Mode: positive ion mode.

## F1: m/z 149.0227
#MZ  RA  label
59.0498  49
65.0391  22  C5H5+ (loss of C3O3)
73.0653  115
93.0337  18  C6H5O+ (loss of C2O2)
105.0336  5
111.0440  7
121.0283  150  C7H5O2+ (loss of CO)
149.0229  1000  precursor
Assignment: The ion is C8H5O3+. Estimated probability 1.00. RT 602 s.

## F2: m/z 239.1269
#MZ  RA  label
59.0498  485  C3H7O+ (loss of C10H12O3)
80.0507  54
89.0600  77  C4H9O2+ (loss of C9H10O2)
103.0755  308  C5H11O2+ (loss of C8H8O2)
105.0335  1000  C7H5O+ (loss of C6H14O3)
113.9396  66
130.8736  53
163.0749  785  C10H11O2+ (loss of C3H8O2)
164.0781  66
207.8470  60
Assignment: Likely formula C13H18O4 ([M+H]+, ion C13H19O4+). Estimated probability 0.98. RT 629 s.
Ranked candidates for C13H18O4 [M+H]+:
0.14 2-[2-(2-methoxyethoxy)ethoxy]-1-phenylethanone, COCCOCCOCC(=O)c1ccccc1
0.09 1-(2-hydroxypropoxy)propan-2-yl benzoate, CC(O)COCC(C)OC(=O)c1ccccc1
0.77 other

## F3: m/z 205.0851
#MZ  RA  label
57.0705  134  C4H9+ (loss of C8H4O3)
87.0444  164  C4H7O2+ (loss of C8H6O)
121.1012  96  C9H13+ (loss of C3O3)
149.0229  1000  C8H5O3+ (loss of C4H8)
149.1324  72
150.0263  31
Assignment: The ion is C12H13O3+. Estimated probability 1.00. RT 615 s.

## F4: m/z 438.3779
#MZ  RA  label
57.0705  267  C4H9+
69.0704  53  C5H9+
71.0860  267  C5H11+
85.1016  146  C6H13+
89.0600  1000
90.0264  33
133.0854  583
177.1128  76
195.1232  50  C8H19O5+
239.1488  198  C10H23O6+ (loss of C13H29N)
371.3380  39
Assignment: Likely formula C23H48O6 ([M+NH4]+, ion C23H52NO6+). Class: Organooxygen compounds. Estimated probability 0.97. RT 618 s.
Ranked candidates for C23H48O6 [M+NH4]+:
0.30 2-[2-[2-[2-(2-tridecoxyethoxy)ethoxy]ethoxy]ethoxy]ethanol, CCCCCCCCCCCCCOCCOCCOCCOCCOCCO
0.70 other

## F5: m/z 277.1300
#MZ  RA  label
105.0183  63  C3H5O4+ (loss of C9H16O3)
114.0917  61
115.0389  164  C5H7O3+ (loss of C7H14O4)
129.0178  164  C5H5O4+ (loss of C7H16O3)
133.0492  90  C5H9O4+ (loss of C7H12O3)
139.0025  37
157.0490  1000  C7H9O4+ (loss of C5H12O3)
158.0530  37
Assignment: [M+H]+ of C12H20O7: Triethyl citrate, CCOC(=O)CC(O)(CC(=O)OCC)C(=O)OCC. Class: Carboxylic acids and derivatives. Estimated probability 0.94. RT 612 s.
Ranked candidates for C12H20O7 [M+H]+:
0.94 Triethyl citrate, CCOC(=O)CC(O)(CC(=O)OCC)C(=O)OCC
0.06 other

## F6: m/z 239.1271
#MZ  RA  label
59.0498  526  C3H7O+ (loss of C10H12O3)
61.0356  47
88.8648  45
89.0601  128  C4H9O2+ (loss of C9H10O2)
103.0755  221  C5H11O2+ (loss of C8H8O2)
105.0335  1000  C7H5O+ (loss of C6H14O3)
112.9409  50
149.0596  55  C9H9O2+ (loss of C4H10O2)
163.0747  842  C10H11O2+ (loss of C3H8O2)
164.0790  62
191.9961  50
Assignment: Likely formula C13H18O4 ([M+H]+, ion C13H19O4+). Estimated probability 0.98. RT 662 s.
Ranked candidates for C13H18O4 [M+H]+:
0.14 2-[2-(2-methoxyethoxy)ethoxy]-1-phenylethanone, COCCOCCOCC(=O)c1ccccc1
0.09 1-(2-hydroxypropoxy)propan-2-yl benzoate, CC(O)COCC(C)OC(=O)c1ccccc1
0.77 other

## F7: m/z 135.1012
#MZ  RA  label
73.0653  1000  C4H9O+ (loss of C2H6O2)
89.0600  200  C4H9O2+ (loss of C2H6O)
Assignment: The ion is C6H15O3+. Class: Organooxygen compounds. Estimated probability 1.00. RT 639 s.

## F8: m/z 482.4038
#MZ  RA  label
57.0705  278  C4H9+
69.0704  31
71.0859  153  C5H11+
85.1015  132  C6H13+
89.0600  1000
133.0854  498
167.9484  38
174.8190  31
177.1116  40
179.1463  31
187.0790  38
283.1742  48  C12H27O7+ (loss of C13H29N)
375.0825  40
477.2938  42
Assignment: Likely formula C25H52O7 ([M+NH4]+, ion C25H56NO7+). Class: Organooxygen compounds. Estimated probability 0.96. RT 613 s.
Ranked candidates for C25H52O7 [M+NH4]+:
0.30 CCCCCCCCCCCCCOCCOCCOCCOCCOCCOCCO
0.11 CC(C)CCCCCCCCCCOCCOCCOCCOCCOCCOCCO
0.59 other

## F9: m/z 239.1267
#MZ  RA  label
59.0497  461  C3H7O+ (loss of C10H12O3)
64.9480  46
73.9903  45
89.0596  46  C4H9O2+ (loss of C9H10O2)
103.0756  194  C5H11O2+ (loss of C8H8O2)
105.0336  1000  C7H5O+ (loss of C6H14O3)
115.8835  53
158.1070  52
161.8478  52
163.0748  641  C10H11O2+ (loss of C3H8O2)
189.9819  63
Assignment: Likely formula C13H18O4 ([M+H]+, ion C13H19O4+). Estimated probability 0.98. RT 651 s.
Ranked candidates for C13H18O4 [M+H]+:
0.14 2-[2-(2-methoxyethoxy)ethoxy]-1-phenylethanone, COCCOCCOCC(=O)c1ccccc1
0.09 1-(2-hydroxypropoxy)propan-2-yl benzoate, CC(O)COCC(C)OC(=O)c1ccccc1
0.77 other

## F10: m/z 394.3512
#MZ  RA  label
57.0705  199  C4H9+
71.0860  171  C5H11+
85.1016  63  C6H13+
89.0601  1000
107.0706  34
133.0857  455
151.0967  66  C6H15O4+
177.1122  47
195.1225  492  C8H19O5+ (loss of C13H29N)
198.1444  33
227.1160  33
319.8402  33
361.6690  32
Assignment: Likely formula C21H44O5 ([M+NH4]+, ion C21H48NO5+). Class: Organooxygen compounds. Estimated probability 0.97. RT 633 s.
Ranked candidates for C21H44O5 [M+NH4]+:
0.30 2-[2-[2-(2-tridecoxyethoxy)ethoxy]ethoxy]ethanol, CCCCCCCCCCCCCOCCOCCOCCOCCO
0.05 2-[2-[2-[2-(11-methyldodecoxy)ethoxy]ethoxy]ethoxy]ethanol, CC(C)CCCCCCCCCCOCCOCCOCCOCCO
0.65 other

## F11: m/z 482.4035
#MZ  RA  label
57.0704  150  C4H9+
71.0859  157  C5H11+
85.1017  47  C6H13+
87.0444  35
89.0599  1000
133.0857  410
177.1122  72
239.1473  34
283.1743  58  C12H27O7+ (loss of C13H29N)
358.1483  47
Assignment: Likely formula C25H52O7 ([M+NH4]+, ion C25H56NO7+). Class: Organooxygen compounds. Estimated probability 0.98. RT 634 s.
Ranked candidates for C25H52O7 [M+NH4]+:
0.30 CCCCCCCCCCCCCOCCOCCOCCOCCOCCOCCO
0.11 CC(C)CCCCCCCCCCOCCOCCOCCOCCOCCOCCO
0.59 other

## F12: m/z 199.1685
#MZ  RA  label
55.0549  40  C4H7+ (loss of C8H16O2)
69.0704  1000  C5H9+ (loss of C7H14O2)
72.0449  43
74.0969  595
83.0859  52  C6H11+ (loss of C6H12O2)
95.0858  53  C7H11+ (loss of C5H12O2)
100.0759  141
111.1169  491  C8H15+ (loss of C4H8O2)
117.9594  149
128.9506  40
157.9744  31
158.1539  108
Assignment: Likely formula C12H22O2 ([M+H]+, ion C12H23O2+). Estimated probability 0.96. RT 633 s.

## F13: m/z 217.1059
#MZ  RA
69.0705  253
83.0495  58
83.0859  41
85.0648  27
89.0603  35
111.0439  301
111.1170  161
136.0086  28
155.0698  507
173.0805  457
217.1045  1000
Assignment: Unknown. RT 644 s.

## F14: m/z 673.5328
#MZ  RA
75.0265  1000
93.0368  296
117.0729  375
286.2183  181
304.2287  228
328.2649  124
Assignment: No confident match or formula. RT 624 s.

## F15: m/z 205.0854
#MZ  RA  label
57.0705  111  C4H9+ (loss of C8H4O3)
87.0443  133  C4H7O2+ (loss of C8H6O)
149.0230  1000  C8H5O3+ (loss of C4H8)
Assignment: The ion is C12H13O3+. Estimated probability 1.00. RT 636 s.

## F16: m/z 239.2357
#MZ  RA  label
55.0549  135  C4H7+ (loss of C12H24O)
57.0706  741  C4H9+ (loss of C12H22O)
59.0497  158  C3H7O+ (loss of C13H24)
67.0548  479  C5H7+ (loss of C11H24O)
69.0704  221  C5H9+ (loss of C11H22O)
71.0861  394  C5H11+ (loss of C11H20O)
81.0703  559  C6H9+ (loss of C10H22O)
83.0859  253  C6H11+ (loss of C10H20O)
85.1014  218  C6H13+ (loss of C10H18O)
95.0858  1000  C7H11+ (loss of C9H20O)
97.1014  144  C7H13+ (loss of C9H18O)
105.0336  345
109.1014  342  C8H13+ (loss of C8H18O)
163.0748  248
Assignment: The ion is C16H31O+. Class: Fatty Acyls. Estimated probability 1.00. RT 687 s.

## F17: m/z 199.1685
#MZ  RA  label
55.0548  61  C4H7+ (loss of C8H16O2)
69.0704  1000  C5H9+ (loss of C7H14O2)
74.0969  576
81.0701  62  C6H9+ (loss of C6H14O2)
83.0858  152  C6H11+ (loss of C6H12O2)
95.0857  58  C7H11+ (loss of C5H12O2)
96.9612  134
100.0759  177
111.1169  501  C8H15+ (loss of C4H8O2)
114.9718  130
117.9595  123
128.9509  189
135.9445  87
158.1539  123
Assignment: Likely formula C12H22O2 ([M+H]+, ion C12H23O2+). Estimated probability 0.94. RT 601 s.

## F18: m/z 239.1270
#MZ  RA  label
50.9165  40
59.0498  523  C3H7O+ (loss of C10H12O3)
67.0548  58  C5H7+ (loss of C8H12O4)
78.0176  44
81.0704  76  C6H9+ (loss of C7H10O4)
89.0602  97  C4H9O2+ (loss of C9H10O2)
90.0232  55
95.0859  58  C7H11+ (loss of C6H8O4)
103.0756  229  C5H11O2+ (loss of C8H8O2)
105.0335  1000  C7H5O+ (loss of C6H14O3)
163.0750  917  C10H11O2+ (loss of C3H8O2)
209.0132  59
Assignment: Likely formula C13H18O4 ([M+H]+, ion C13H19O4+). Estimated probability 0.98. RT 640 s.
Ranked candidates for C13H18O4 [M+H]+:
0.14 2-[2-(2-methoxyethoxy)ethoxy]-1-phenylethanone, COCCOCCOCC(=O)c1ccccc1
0.09 1-(2-hydroxypropoxy)propan-2-yl benzoate, CC(O)COCC(C)OC(=O)c1ccccc1
0.77 other

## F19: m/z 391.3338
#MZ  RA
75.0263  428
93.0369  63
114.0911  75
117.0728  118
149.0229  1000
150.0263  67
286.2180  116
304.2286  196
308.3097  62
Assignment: No confident match or formula. RT 651 s.

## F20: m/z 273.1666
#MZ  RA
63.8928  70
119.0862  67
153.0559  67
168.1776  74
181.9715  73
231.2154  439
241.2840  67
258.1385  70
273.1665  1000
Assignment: Not annotated. RT 663 s.

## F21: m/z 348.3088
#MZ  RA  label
57.0705  242
67.0548  181
69.0704  143
71.0860  276  C5H11+
81.0703  411  C6H9+
83.0859  284  C6H11+
85.1015  164  C6H13+
95.0857  598  C7H11+
97.1013  161  C7H13+
109.1012  343  C8H13+
123.1166  168  C9H15+
257.2466  150  C16H33O2+ (loss of C3H9NO2)
313.2723  1000  C19H37O3+ (loss of H2O + NH3)
314.2759  176
Assignment: [M+NH4]+ of C19H38O4. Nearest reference: MG 16:0; the fit is partial. Belongs to monoacylglycerol. RT 673 s.

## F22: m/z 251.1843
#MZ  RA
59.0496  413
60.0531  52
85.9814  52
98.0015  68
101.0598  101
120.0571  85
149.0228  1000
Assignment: Unassigned. RT 647 s.

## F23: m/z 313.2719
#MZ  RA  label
57.0706  49  C4H9+
67.0546  25  C5H7+
71.0859  40  C5H11+
81.0701  39  C6H9+
83.0857  10  C6H11+
85.1014  27  C6H13+
91.0545  31  C7H7+
95.0857  48  C7H11+
97.1014  11  C7H13+
109.1012  26  C8H13+
149.0231  26
257.2472  13  C16H33O2+ (loss of C3H4O)
279.1591  10
313.2724  1000  precursor
Assignment: The ion is C19H37O3+. Class: Glycerolipids. Estimated probability 1.00. RT 686 s.

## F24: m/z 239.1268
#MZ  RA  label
59.0498  471  C3H7O+ (loss of C10H12O3)
89.0600  66  C4H9O2+ (loss of C9H10O2)
100.9783  57
103.0755  198  C5H11O2+ (loss of C8H8O2)
105.0336  1000  C7H5O+ (loss of C6H14O3)
133.0862  50  C6H13O3+ (loss of C7H6O)
162.7945  49
163.0747  722  C10H11O2+ (loss of C3H8O2)
164.0782  55
234.7986  48
Assignment: Likely formula C13H18O4 ([M+H]+, ion C13H19O4+). Estimated probability 0.99. RT 607 s.
Ranked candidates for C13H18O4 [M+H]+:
0.14 2-[2-(2-methoxyethoxy)ethoxy]-1-phenylethanone, COCCOCCOCC(=O)c1ccccc1
0.09 1-(2-hydroxypropoxy)propan-2-yl benzoate, CC(O)COCC(C)OC(=O)c1ccccc1
0.77 other

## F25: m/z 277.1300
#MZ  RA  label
105.0183  59  C3H5O4+ (loss of C9H16O3)
115.0390  172  C5H7O3+ (loss of C7H14O4)
129.0180  167  C5H5O4+ (loss of C7H16O3)
133.0491  92  C5H9O4+ (loss of C7H12O3)
139.0025  42
157.0492  1000  C7H9O4+ (loss of C5H12O3)
158.0528  49
Assignment: [M+H]+ of C12H20O7: Triethyl citrate, CCOC(=O)CC(O)(CC(=O)OCC)C(=O)OCC. Class: Carboxylic acids and derivatives. Estimated probability 0.94. RT 635 s.
Ranked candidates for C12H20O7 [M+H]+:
0.94 Triethyl citrate, CCOC(=O)CC(O)(CC(=O)OCC)C(=O)OCC
0.06 other

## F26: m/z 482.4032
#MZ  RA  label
57.0704  379  C4H9+
69.0703  70  C5H9+
71.0860  336  C5H11+
85.1016  118  C6H13+
89.0600  1000
133.0857  636
195.1230  65  C8H19O5+
227.7936  59
230.9875  66
358.1461  84
429.8783  66
Assignment: Likely formula C25H52O7 ([M+NH4]+, ion C25H56NO7+). Class: Organooxygen compounds. Estimated probability 0.95. RT 602 s.
Ranked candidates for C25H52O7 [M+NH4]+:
0.30 CCCCCCCCCCCCCOCCOCCOCCOCCOCCOCCO
0.11 CC(C)CCCCCCCCCCOCCOCCOCCOCCOCCOCCO
0.59 other

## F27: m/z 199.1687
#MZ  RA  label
69.0704  1000  C5H9+ (loss of C7H14O2)
74.0968  502
83.0861  64  C6H11+ (loss of C6H12O2)
95.0857  40  C7H11+ (loss of C5H12O2)
96.9614  62
100.0760  149
111.1168  435  C8H15+ (loss of C4H8O2)
114.9715  52
117.9599  63
121.1011  34
128.9511  53
158.1542  135
158.9603  36
163.1470  36
Assignment: Likely formula C12H22O2 ([M+H]+, ion C12H23O2+). Estimated probability 0.95. RT 612 s.

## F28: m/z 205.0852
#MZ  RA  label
57.0705  106  C4H9+ (loss of C8H4O3)
87.0444  148  C4H7O2+ (loss of C8H6O)
121.1017  66  C9H13+ (loss of C3O3)
149.0229  1000  C8H5O3+ (loss of C4H8)
Assignment: The ion is C12H13O3+. Estimated probability 1.00. RT 625 s.

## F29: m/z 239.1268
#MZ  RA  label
59.0499  496  C3H7O+ (loss of C10H12O3)
68.0626  45
89.0600  73  C4H9O2+ (loss of C9H10O2)
90.0256  48
103.0756  102  C5H11O2+ (loss of C8H8O2)
105.0336  1000  C7H5O+ (loss of C6H14O3)
106.0366  44
149.0593  66  C9H9O2+ (loss of C4H10O2)
163.0748  829  C10H11O2+ (loss of C3H8O2)
Assignment: Likely formula C13H18O4 ([M+H]+, ion C13H19O4+). Estimated probability 0.99. RT 618 s.
Ranked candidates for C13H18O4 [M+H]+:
0.14 2-[2-(2-methoxyethoxy)ethoxy]-1-phenylethanone, COCCOCCOCC(=O)c1ccccc1
0.09 1-(2-hydroxypropoxy)propan-2-yl benzoate, CC(O)COCC(C)OC(=O)c1ccccc1
0.77 other

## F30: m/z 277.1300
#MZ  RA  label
105.0185  62  C3H5O4+ (loss of C9H16O3)
115.0387  149  C5H7O3+ (loss of C7H14O4)
129.0179  184  C5H5O4+ (loss of C7H16O3)
133.0495  103  C5H9O4+ (loss of C7H12O3)
139.0026  31
157.0490  1000  C7H9O4+ (loss of C5H12O3)
158.0527  36
Assignment: [M+H]+ of C12H20O7: Triethyl citrate, CCOC(=O)CC(O)(CC(=O)OCC)C(=O)OCC. Class: Carboxylic acids and derivatives. Estimated probability 0.94. RT 673 s.
Ranked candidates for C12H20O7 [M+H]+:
0.94 Triethyl citrate, CCOC(=O)CC(O)(CC(=O)OCC)C(=O)OCC
0.06 other

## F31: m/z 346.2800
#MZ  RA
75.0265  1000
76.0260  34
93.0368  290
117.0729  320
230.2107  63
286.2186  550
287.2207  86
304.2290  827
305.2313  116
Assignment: Unassigned. RT 675 s.

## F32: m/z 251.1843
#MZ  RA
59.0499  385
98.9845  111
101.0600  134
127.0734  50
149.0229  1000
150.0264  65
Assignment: No confident match or formula. RT 604 s.

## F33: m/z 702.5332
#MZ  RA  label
57.0706  182  C4H9+
69.0704  38
71.0861  215  C5H11+
73.0655  34
85.1016  98  C6H13+
87.0445  144  C4H7O2+
89.0601  1000  C4H9O2+
117.0910  32
133.0857  353  C6H13O3+
177.1123  44  C8H17O4+
Assignment: Likely formula C35H72O12 ([M+NH4]+, ion C35H76NO12+). Class: Organooxygen compounds. Estimated probability 0.95. RT 603 s.
Ranked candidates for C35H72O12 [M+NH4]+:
0.30 CCCCCCCCCCCCCOCCOCCOCCOCCOCCOCCOCCOCCOCCOCCOCCO
0.08 CC(C)CCCCCCCCCCOCCOCCOCCOCCOCCOCCOCCOCCOCCOCCOCCO
0.62 other

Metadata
Organisms in the study include: Bacteria, Fungi
MS platform: Q Exactive Plus
Run details: material: building material coupon swab; setting: high humidity chamber (94% relative humidity)
Project: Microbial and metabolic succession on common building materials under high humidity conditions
Keywords: metabolomics, built environment
